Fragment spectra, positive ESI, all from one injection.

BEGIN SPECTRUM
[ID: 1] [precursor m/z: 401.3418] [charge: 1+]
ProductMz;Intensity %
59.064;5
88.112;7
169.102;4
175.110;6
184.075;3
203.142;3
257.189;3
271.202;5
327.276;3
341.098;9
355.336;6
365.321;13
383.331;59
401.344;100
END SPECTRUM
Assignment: C27H45O2+; most likely C27H44O2 as [M+H]+. No structure assigned. Likely class: Steroids and steroid derivatives. Retention 252 s.
Peak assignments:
  169.102 C13H13+
  257.189 C18H25O+
  355.336 C26H43+
  365.321 C27H41+
  383.331 C27H43O+
  401.344 C27H45O2+ (precursor)
Ranked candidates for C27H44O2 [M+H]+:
  0.35 alfacalcidol, C=C1C(=CC=C2CCCC3(C)C2CCC3C(C)CCCC(C)C)CC(O)CC1O
  0.07 cholesta-5,7-dien-3beta,25-diol, CC(CCCC(C)(C)O)C1CCC2C3=CC=C4CC(O)CCC4(C)C3CCC21C
  0.06 7-Dehydrocholesterol 5,6-oxide, CC(C)CCCC(C)C1CCC2C3=CC4OC45CC(O)CCC5(C)C3CCC21C
  0.52 something else

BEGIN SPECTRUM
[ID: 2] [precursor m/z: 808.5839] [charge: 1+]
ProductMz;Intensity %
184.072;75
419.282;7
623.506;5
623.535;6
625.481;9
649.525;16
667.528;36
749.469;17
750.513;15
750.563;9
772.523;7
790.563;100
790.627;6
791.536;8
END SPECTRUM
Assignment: Lipid: PC 38:5 (C46H82NO8P, [M+H]+). Sum composition; the individual chains are not resolved. Retention 282 s.
Peak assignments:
  184.072 C5H15NO4P+

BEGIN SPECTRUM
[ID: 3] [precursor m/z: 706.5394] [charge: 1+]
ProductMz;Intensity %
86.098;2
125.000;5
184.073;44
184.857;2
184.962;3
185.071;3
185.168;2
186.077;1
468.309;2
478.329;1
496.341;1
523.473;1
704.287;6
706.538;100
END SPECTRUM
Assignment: [M+H]+ of PC 30:0, C38H76NO8P (rule-based lipid annotation). Retention 349 s.
Peak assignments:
  125.000 C2H6O4P+
  184.073 C5H15NO4P+
  468.309 C22H47NO7P+
  706.538 C38H77NO8P+ (precursor)

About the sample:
Species: Mus musculus
This injection: material: macrophages; method: QTOF positive mode; genotype: RAGE knockout
Data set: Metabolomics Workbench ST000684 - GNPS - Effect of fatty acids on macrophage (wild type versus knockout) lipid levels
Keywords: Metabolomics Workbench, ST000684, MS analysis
